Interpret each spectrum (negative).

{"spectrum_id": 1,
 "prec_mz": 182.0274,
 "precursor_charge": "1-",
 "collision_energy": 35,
 "msms": [[60.0164,1],[65.0919,1],[117.8824,1],[139.0096,3,"C6H5NOS-•"],[140.0172,6,"C6H6NOS- (C2H2O lost)"],[146.8219,1],[160.2014,1],[182.0275,100,"C8H8NO2S- precursor"]]}
-> Likely formula C8H9NO2S ([M-H]-, ion C8H8NO2S-). Estimated probability 0.93. RT 3.3 min.
Chance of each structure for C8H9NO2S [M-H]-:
12% N-(2-hydroxy-4-sulfanylphenyl)acetamide, CC(=O)Nc1ccc(S)cc1O
88% none of these

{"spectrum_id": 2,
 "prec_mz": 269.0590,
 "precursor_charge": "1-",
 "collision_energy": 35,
 "msms": [[182.0275,100,"C8H8NO2S- (C3H5NO2 lost)"],[183.0311,7]]}
-> Likely formula C11H14N2O4S ([M-H]-, ion C11H13N2O4S-). Likely class: Carboxylic acids and derivatives. Estimated probability 0.99. RT 3.3 min.
Chance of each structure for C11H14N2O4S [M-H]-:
47% 3-(Cystein-S-yl)paracetamol, CC(=O)Nc1ccc(O)c(SCC(N)C(=O)O)c1
53% none of these

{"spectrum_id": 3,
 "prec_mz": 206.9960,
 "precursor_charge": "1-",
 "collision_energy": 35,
 "msms": [[71.0500,34],[79.9571,97],[80.9649,57,"HO3S- (C6H6O3 lost)"],[87.0447,5,"C4H7O2- (C2O4S lost)"],[99.0448,5],[125.0240,40,"C6H5O3- (H2O3S lost)"],[126.0273,4],[127.0397,63,"C6H7O3- (SO3 lost)"],[128.0430,3],[179.0014,16],[206.9961,100,"C6H7O6S- precursor"]]}
-> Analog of Dobesilic acid (O=S(=O)(O)c1cc(O)ccc1O); mass difference +18.0106, +H2O. Ion formula C6H7O6S-. Probably water added: a hydrated form, or a less dehydrated ion of the same compound; the site is not known. Treat the relationship as a lead only. RT 3.3 min.

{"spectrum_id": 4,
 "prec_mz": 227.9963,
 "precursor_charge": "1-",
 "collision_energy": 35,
 "msms": [[58.0296,9],[79.9571,25],[80.9649,8,"HO3S- (C8H5NO2 lost)"],[98.0245,4],[146.0245,3],[148.0400,100,"C8H6NO2- (SO3 lost)"],[149.0430,7],[150.0557,16],[187.1081,35],[227.9964,70,"C8H6NO5S- precursor"]]}
-> Likely formula C8H7NO5S ([M-H]-, ion C8H6NO5S-). Estimated probability 0.96. RT 3.3 min.
Chance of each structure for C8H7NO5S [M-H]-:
24% (2-oxo-1,3-dihydroindol-5-yl) hydrogen sulfate, O=C1Cc2cc(OS(=O)(=O)O)ccc2N1
6% (5-hydroxy-1H-indol-6-yl) hydrogen sulfate, O=S(=O)(O)Oc1cc2[nH]ccc2cc1O
5% 5,6-dihydroxyindole-1-sulfonic acid, O=S(=O)(O)n1ccc2cc(O)c(O)cc21
65% none of these

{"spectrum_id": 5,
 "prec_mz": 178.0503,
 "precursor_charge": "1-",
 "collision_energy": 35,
 "msms": [[56.0140,4],[132.0453,3],[134.0608,100,"C8H8NO- (CO2 lost)"],[135.0640,6],[178.0503,48,"C9H8NO3- precursor"]]}
-> Ion formula C9H8NO3-; adduct and structure open. Estimated probability 1.00. RT 3.3 min.

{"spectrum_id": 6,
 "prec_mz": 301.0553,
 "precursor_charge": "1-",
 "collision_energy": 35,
 "msms": [[57.0344,6,"C3H5O-"],[59.0136,67,"C2H3O2-"],[71.0136,25,"C3H3O2-"],[72.9929,4],[75.0085,20,"C2H3O3-"],[85.0292,66,"C4H5O2-"],[87.0085,12,"C3H3O3-"],[89.0240,18,"C3H5O3-"],[95.0135,22,"C5H3O2-"],[97.0292,16,"C5H5O2-"],[99.0084,29,"C4H3O3-"],[103.0033,8,"C3H3O4- (C9H10O5 lost)"],[113.0241,74,"C5H5O3- (C7H8O6 lost)"],[115.0035,6,"C4H3O4- (C8H10O5 lost)"],[117.0190,18,"C4H5O4- (C8H8O5 lost)"],[125.0240,100,"C6H5O3- (C6H8O6 lost)"],[126.0275,5],[129.0190,8,"C5H5O4- (C7H8O5 lost)"]]}
-> Likely formula C12H14O9 ([M-H]-, ion C12H13O9-). Likely class: Organooxygen compounds. Estimated probability 0.99. RT 3.3 min.
Chance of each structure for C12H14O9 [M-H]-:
11% O=C(O)C1OC(Oc2ccc(O)cc2O)C(O)C(O)C1O
8% O=C(O)C1OC(Oc2cc(O)cc(O)c2)C(O)C(O)C1O
3% Cc1occc(=O)c1OC1OC(C(=O)O)C(O)C(O)C1O (in silico)
78% none of these

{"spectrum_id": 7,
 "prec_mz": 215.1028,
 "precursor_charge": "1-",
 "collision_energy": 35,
 "msms": [[58.0296,6,"C2H4NO- (C7H11NO3 lost)"],[84.0452,27,"C4H6NO- (C5H9NO3 lost)"],[86.0608,100,"C4H8NO- (C5H7NO3 lost)"],[87.0639,5],[145.0616,4],[173.0925,30,"C7H13N2O3- (C2H2O lost)"],[215.1030,17,"C9H15N2O4- precursor"]]}
-> Likely formula C9H16N2O4 ([M-H]-, ion C9H15N2O4-). Likely class: Carboxylic acids and derivatives. Estimated probability 1.00. RT 3.3 min.

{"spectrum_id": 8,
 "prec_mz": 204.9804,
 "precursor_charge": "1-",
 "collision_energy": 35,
 "msms": [[69.0343,9,"C4H5O- (C2O5S lost)"],[79.9571,10],[113.0241,12,"C5H5O3- (CO3S lost)"],[123.0084,8],[125.0240,100,"C6H5O3- (SO3 lost)"],[126.0274,7],[131.0346,6],[204.9805,49,"C6H5O6S- precursor"]]}
-> Likely formula C6H6O6S ([M-H]-, ion C6H5O6S-). Estimated probability 0.98. RT 3.3 min.
Chance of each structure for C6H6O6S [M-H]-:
6% Pyrogallol-2-O-sulfate, O=S(=O)(O)Oc1c(O)cccc1O
6% 4-hydroxycatechol sulfate, O=S(=O)(O)Oc1cc(O)ccc1O
4% Pyrogallol-1-O-sulphate, O=S(=O)(O)Oc1cccc(O)c1O
4% (3,4-dihydroxyphenyl) hydrogen sulfate, O=S(=O)(O)Oc1ccc(O)c(O)c1 (in silico)
80% none of these

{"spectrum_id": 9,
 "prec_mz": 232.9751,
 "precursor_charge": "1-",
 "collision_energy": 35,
 "msms": [[96.9597,4,"HO4S- (C7H4O3 lost)"],[109.0291,11,"C6H5O2- (CO5S lost)"],[151.0590,4],[153.0188,100,"C7H5O4- (SO3 lost)"],[153.0550,6],[154.0222,7],[232.9753,8,"C7H5O7S- precursor"]]}
-> Likely formula C7H6O7S ([M-H]-, ion C7H5O7S-). Likely class: Organic sulfuric acids and derivatives. Estimated probability 0.99. RT 3.3 min.
Chance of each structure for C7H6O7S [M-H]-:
37% 3,5-Dihydroxybenzoic acid sulfate, O=C(O)c1cc(O)cc(OS(=O)(=O)O)c1
5% 4-Hydroxy-3-(sulfooxy)benzoic acid, O=C(O)c1ccc(O)c(OS(=O)(=O)O)c1
4% O=C(O)c1ccc(OS(=O)(=O)O)c(O)c1
54% none of these

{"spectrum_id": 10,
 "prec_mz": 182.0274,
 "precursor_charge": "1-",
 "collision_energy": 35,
 "msms": [[58.0297,2,"C2H4NO- (C6H4OS lost)"],[110.9026,1],[127.1519,1],[134.1701,1],[139.0093,3,"C6H5NOS-•"],[139.0399,1],[140.0171,8,"C6H6NOS- (C2H2O lost)"],[165.0556,1],[168.0060,2],[182.0275,100,"C8H8NO2S- precursor"]]}
-> Likely formula C8H9NO2S ([M-H]-, ion C8H8NO2S-). Estimated probability 0.95. RT 3.3 min.

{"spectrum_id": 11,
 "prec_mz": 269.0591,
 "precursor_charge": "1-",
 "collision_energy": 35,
 "msms": [[182.0274,100,"C8H8NO2S- (C3H5NO2 lost)"],[183.0310,7]]}
-> Likely formula C11H14N2O4S ([M-H]-, ion C11H13N2O4S-). Likely class: Carboxylic acids and derivatives. Estimated probability 0.99. RT 3.3 min.
Chance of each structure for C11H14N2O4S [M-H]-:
47% 3-(Cystein-S-yl)paracetamol, CC(=O)Nc1ccc(O)c(SCC(N)C(=O)O)c1
53% none of these

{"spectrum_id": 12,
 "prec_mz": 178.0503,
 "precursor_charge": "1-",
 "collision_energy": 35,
 "msms": [[132.0450,3],[134.0608,100,"C8H8NO- (CO2 lost)"],[135.0638,6],[178.0504,50,"C9H8NO3- precursor"]]}
-> Ion formula C9H8NO3-; adduct and structure open. Estimated probability 1.00. RT 3.3 min.

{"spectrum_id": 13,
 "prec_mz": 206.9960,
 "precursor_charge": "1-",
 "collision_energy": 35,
 "msms": [[71.0500,37],[79.9570,95],[80.9649,66,"HO3S- (C6H6O3 lost)"],[81.9528,5],[87.0448,3,"C4H7O2- (C2O4S lost)"],[99.0448,5],[106.9805,4],[123.0084,5],[125.0240,53,"C6H5O3- (H2O3S lost)"],[125.8729,3],[126.0273,5],[127.0397,72,"C6H7O3- (SO3 lost)"],[127.8697,4],[128.0429,5],[179.0012,14],[206.9960,100,"C6H7O6S- precursor"]]}
-> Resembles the [M-H]- spectrum of Dobesilic acid (O=S(=O)(O)c1cc(O)ccc1O, m/z 188.9863); the precursor differs by +H2O. That gives C6H7O6S-. The formula is firmer than the structure. RT 3.3 min.

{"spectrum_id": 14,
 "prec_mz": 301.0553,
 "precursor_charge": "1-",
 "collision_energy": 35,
 "msms": [[57.0345,8,"C3H5O-"],[59.0136,59,"C2H3O2-"],[71.0136,29,"C3H3O2-"],[73.0292,5,"C3H5O2-"],[75.0083,15,"C2H3O3-"],[85.0292,65,"C4H5O2-"],[87.0085,11,"C3H3O3-"],[89.0242,13,"C3H5O3-"],[95.0135,22,"C5H3O2-"],[97.0290,19,"C5H5O2-"],[99.0084,26,"C4H3O3-"],[103.0035,12,"C3H3O4- (C9H10O5 lost)"],[113.0240,81,"C5H5O3- (C7H8O6 lost)"],[115.0033,6,"C4H3O4- (C8H10O5 lost)"],[117.0188,17,"C4H5O4- (C8H8O5 lost)"],[125.0240,100,"C6H5O3- (C6H8O6 lost)"],[126.0274,6],[129.0191,8,"C5H5O4- (C7H8O5 lost)"]]}
-> Likely formula C12H14O9 ([M-H]-, ion C12H13O9-). Likely class: Organooxygen compounds. Estimated probability 0.99. RT 3.3 min.
Chance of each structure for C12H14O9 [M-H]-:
11% O=C(O)C1OC(Oc2ccc(O)cc2O)C(O)C(O)C1O
8% O=C(O)C1OC(Oc2cc(O)cc(O)c2)C(O)C(O)C1O
3% Cc1occc(=O)c1OC1OC(C(=O)O)C(O)C(O)C1O (in silico)
78% none of these

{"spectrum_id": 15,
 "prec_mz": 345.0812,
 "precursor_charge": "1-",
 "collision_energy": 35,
 "msms": [[57.0343,6,"C3H5O-"],[59.0136,100,"C2H3O2-"],[71.0136,40,"C3H3O2-"],[75.0085,24,"C2H3O3-"],[85.0292,100,"C4H5O2-"],[87.0084,23,"C3H3O3-"],[89.0241,26,"C3H5O3-"],[95.0135,34,"C5H3O2-"],[99.0084,40,"C4H3O3-"],[103.0033,12,"C3H3O4-"],[113.0240,96,"C5H5O3-"],[115.0033,9,"C4H3O4-"],[117.0191,19,"C4H5O4-"],[129.0191,11,"C5H5O4-"],[139.0031,8],[154.0267,70,"C7H6O4-•"],[169.0500,78,"C8H9O4- (C6H8O6 lost)"],[170.0538,6]]}
-> Likely formula C14H18O10 ([M-H]-, ion C14H17O10-). Likely class: Organooxygen compounds. Estimated probability 0.99. RT 3.3 min.

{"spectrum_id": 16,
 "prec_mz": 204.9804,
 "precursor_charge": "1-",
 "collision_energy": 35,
 "msms": [[69.0343,6,"C4H5O- (C2O5S lost)"],[79.9571,11],[113.0241,9,"C5H5O3- (CO3S lost)"],[123.0083,7],[125.0240,100,"C6H5O3- (SO3 lost)"],[126.0274,6],[131.0346,6],[204.9805,45,"C6H5O6S- precursor"]]}
-> Likely formula C6H6O6S ([M-H]-, ion C6H5O6S-). Estimated probability 0.99. RT 3.3 min.
Chance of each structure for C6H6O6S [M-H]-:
6% Pyrogallol-2-O-sulfate, O=S(=O)(O)Oc1c(O)cccc1O
6% 4-hydroxycatechol sulfate, O=S(=O)(O)Oc1cc(O)ccc1O
4% Pyrogallol-1-O-sulphate, O=S(=O)(O)Oc1cccc(O)c1O
4% (3,4-dihydroxyphenyl) hydrogen sulfate, O=S(=O)(O)Oc1ccc(O)c(O)c1 (in silico)
80% none of these

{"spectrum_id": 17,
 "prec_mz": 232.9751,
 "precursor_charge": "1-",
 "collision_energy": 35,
 "msms": [[79.9570,4],[96.9598,5,"HO4S- (C7H4O3 lost)"],[109.0291,8,"C6H5O2- (CO5S lost)"],[151.0589,10],[153.0188,100,"C7H5O4- (SO3 lost)"],[153.0552,20],[154.0222,9],[232.9754,8,"C7H5O7S- precursor"]]}
-> Likely formula C7H6O7S ([M-H]-, ion C7H5O7S-). Likely class: Organic sulfuric acids and derivatives. Estimated probability 0.96. RT 3.3 min.
Chance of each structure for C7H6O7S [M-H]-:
37% 3,5-Dihydroxybenzoic acid sulfate, O=C(O)c1cc(O)cc(OS(=O)(=O)O)c1
5% 4-Hydroxy-3-(sulfooxy)benzoic acid, O=C(O)c1ccc(O)c(OS(=O)(=O)O)c1
4% O=C(O)c1ccc(OS(=O)(=O)O)c(O)c1
54% none of these

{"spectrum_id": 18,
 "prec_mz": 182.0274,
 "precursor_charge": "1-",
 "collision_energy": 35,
 "msms": [[58.0296,1,"C2H4NO- (C6H4OS lost)"],[139.0092,3,"C6H5NOS-•"],[139.0397,7],[140.0170,8,"C6H6NOS- (C2H2O lost)"],[153.1439,1],[168.0060,2],[182.0275,100,"C8H8NO2S- precursor"]]}
-> Likely formula C8H9NO2S ([M-H]-, ion C8H8NO2S-). Estimated probability 0.98. RT 3.4 min.

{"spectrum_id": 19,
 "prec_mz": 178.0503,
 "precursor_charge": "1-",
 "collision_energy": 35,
 "msms": [[56.0140,3],[77.0395,3],[134.0608,100,"C8H8NO- (CO2 lost)"],[135.0640,10],[178.0504,49,"C9H8NO3- precursor"]]}
-> Ion formula C9H8NO3-; adduct and structure open. Estimated probability 1.00. RT 3.4 min.

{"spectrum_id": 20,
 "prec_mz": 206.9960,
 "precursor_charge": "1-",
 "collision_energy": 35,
 "msms": [[71.0500,40],[79.9571,100],[80.9649,69,"HO3S- (C6H6O3 lost)"],[81.9529,6],[87.0449,7,"C4H7O2- (C2O4S lost)"],[96.9600,3],[99.0448,4],[123.0085,5],[125.0240,67,"C6H5O3- (H2O3S lost)"],[126.0273,5],[127.0035,4],[127.0396,70,"C6H7O3- (SO3 lost)"],[127.8700,4],[128.0433,4],[164.0710,3],[179.0010,14],[206.9961,94,"C6H7O6S- precursor"]]}
-> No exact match. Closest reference: Dobesilic acid, O=S(=O)(O)c1cc(O)ccc1O ([M-H]- 188.9863), shifted by +18.0106 (+H2O). That gives C6H7O6S-. Treat the relationship as a lead only. RT 3.4 min.

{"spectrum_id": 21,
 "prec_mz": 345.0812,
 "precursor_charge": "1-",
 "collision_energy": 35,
 "msms": [[57.0344,8,"C3H5O-"],[59.0136,97,"C2H3O2-"],[71.0136,35,"C3H3O2-"],[72.9929,11,"C2HO3-"],[73.0293,9,"C3H5O2-"],[75.0085,32,"C2H3O3-"],[85.0292,99,"C4H5O2-"],[87.0084,33,"C3H3O3-"],[89.0240,30,"C3H5O3-"],[95.0135,41,"C5H3O2-"],[99.0084,53,"C4H3O3-"],[103.0033,12,"C3H3O4-"],[113.0240,100,"C5H5O3-"],[115.0034,12,"C4H3O4-"],[117.0190,33,"C4H5O4-"],[129.0191,19,"C5H5O4-"],[154.0266,85,"C7H6O4-•"],[169.0500,83,"C8H9O4- (C6H8O6 lost)"]]}
-> Likely formula C14H18O10 ([M-H]-, ion C14H17O10-). Estimated probability 0.99. RT 3.4 min.

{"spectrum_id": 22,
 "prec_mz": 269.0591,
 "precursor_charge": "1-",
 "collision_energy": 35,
 "msms": [[96.9598,3],[145.0613,5,"C5H9N2O3- (C6H4OS lost)"],[182.0274,100,"C8H8NO2S- (C3H5NO2 lost)"],[183.0310,7]]}
-> Likely formula C11H14N2O4S ([M-H]-, ion C11H13N2O4S-). Likely class: Carboxylic acids and derivatives. Estimated probability 0.99. RT 3.4 min.
Chance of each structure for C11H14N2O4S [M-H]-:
47% 3-(Cystein-S-yl)paracetamol, CC(=O)Nc1ccc(O)c(SCC(N)C(=O)O)c1
53% none of these

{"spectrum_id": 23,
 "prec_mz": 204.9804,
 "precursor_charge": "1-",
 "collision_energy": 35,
 "msms": [[69.0343,5,"C4H5O- (C2O5S lost)"],[79.9570,11],[113.0241,7,"C5H5O3- (CO3S lost)"],[123.0084,9],[125.0240,100,"C6H5O3- (SO3 lost)"],[126.0273,6],[131.0346,4],[204.9804,43,"C6H5O6S- precursor"]]}
-> Likely formula C6H6O6S ([M-H]-, ion C6H5O6S-). Likely class: Organic sulfuric acids and derivatives. Estimated probability 0.99. RT 3.4 min.
Chance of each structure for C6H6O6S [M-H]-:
6% Pyrogallol-2-O-sulfate, O=S(=O)(O)Oc1c(O)cccc1O
6% 4-hydroxycatechol sulfate, O=S(=O)(O)Oc1cc(O)ccc1O
4% Pyrogallol-1-O-sulphate, O=S(=O)(O)Oc1cccc(O)c1O
4% (3,4-dihydroxyphenyl) hydrogen sulfate, O=S(=O)(O)Oc1ccc(O)c(O)c1 (in silico)
80% none of these

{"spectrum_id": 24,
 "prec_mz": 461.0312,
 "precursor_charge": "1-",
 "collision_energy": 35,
 "msms": [[150.0555,24,"C8H8NO2-"],[230.0120,100,"C8H8NO5S-"],[231.0155,10]]}
-> Ion formula C16H17N2O10S2-; adduct and structure open. Estimated probability 0.99. RT 3.4 min.

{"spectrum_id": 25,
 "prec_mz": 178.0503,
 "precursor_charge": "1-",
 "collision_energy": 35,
 "msms": [[56.0140,4],[132.0452,4],[134.0607,100,"C8H8NO- (CO2 lost)"],[135.0640,8],[178.0503,47,"C9H8NO3- precursor"]]}
-> Ion formula C9H8NO3-; adduct and structure open. Estimated probability 1.00. RT 3.4 min.

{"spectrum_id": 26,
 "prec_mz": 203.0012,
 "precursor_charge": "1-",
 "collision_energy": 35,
 "msms": [[96.9597,37,"HO4S- (C7H6O lost)"],[121.0292,8,"C7H5O2- (H2O3S lost)"],[123.0448,100,"C7H7O2- (SO3 lost)"],[124.0481,7],[203.0012,42,"C7H7O5S- precursor"]]}
-> Likely formula C7H8O5S ([M-H]-, ion C7H7O5S-). Likely class: Organic sulfuric acids and derivatives. Estimated probability 0.99. RT 3.4 min.
Chance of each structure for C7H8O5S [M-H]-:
9% [3-(hydroxymethyl)phenyl] hydrogen sulfate, O=S(=O)(O)Oc1cccc(CO)c1 (in silico)
8% O=S(=O)(O)Oc1ccccc1CO (in silico)
83% none of these

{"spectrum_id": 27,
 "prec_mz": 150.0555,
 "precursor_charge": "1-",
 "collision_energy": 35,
 "msms": [[59.0136,3,"C2H3O2- (C6H5N lost)"],[62.9908,7],[71.0136,4,"C3H3O2- (C5H5N lost)"],[73.0293,1],[78.9860,1],[89.0242,5],[101.0241,3],[107.0373,28,"C6H5NO-•"],[108.0407,2],[108.0452,4,"C6H6NO- (C2H2O lost)"],[132.9960,3],[150.0556,100,"C8H8NO2- precursor"]]}
-> Ion formula C8H8NO2-; adduct and structure open. Likely class: Phenols. May be an in-source fragment. Estimated probability 1.00. RT 3.4 min.

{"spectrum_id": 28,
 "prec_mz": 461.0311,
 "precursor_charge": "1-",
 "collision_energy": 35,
 "msms": [[150.0555,25,"C8H8NO2-"],[230.0120,100,"C8H8NO5S-"],[231.0153,8]]}
-> Ion formula C16H17N2O10S2-; adduct and structure open. Estimated probability 0.99. RT 3.4 min.

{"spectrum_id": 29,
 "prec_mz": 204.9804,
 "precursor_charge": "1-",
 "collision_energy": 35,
 "msms": [[69.0343,4,"C4H5O- (C2O5S lost)"],[79.9570,11],[113.0241,7,"C5H5O3- (CO3S lost)"],[123.0085,8],[125.0240,100,"C6H5O3- (SO3 lost)"],[126.0274,6],[131.0346,3],[204.9805,44,"C6H5O6S- precursor"]]}
-> Likely formula C6H6O6S ([M-H]-, ion C6H5O6S-). Likely class: Organic sulfuric acids and derivatives. Estimated probability 0.99. RT 3.4 min.
Chance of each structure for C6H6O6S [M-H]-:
6% Pyrogallol-2-O-sulfate, O=S(=O)(O)Oc1c(O)cccc1O
6% 4-hydroxycatechol sulfate, O=S(=O)(O)Oc1cc(O)ccc1O
4% Pyrogallol-1-O-sulphate, O=S(=O)(O)Oc1cccc(O)c1O
4% (3,4-dihydroxyphenyl) hydrogen sulfate, O=S(=O)(O)Oc1ccc(O)c(O)c1 (in silico)
80% none of these

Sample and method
Acquired on: Thermo Orbitrap Exploris 480
Run type: pooled QC
Sample metadata: material: Urine; sample source: Solvent Mixture; chromatography: Reversed phase; ACQUITY UPLC HSS C18 (100 x 2.1mm,1.8um)
Project: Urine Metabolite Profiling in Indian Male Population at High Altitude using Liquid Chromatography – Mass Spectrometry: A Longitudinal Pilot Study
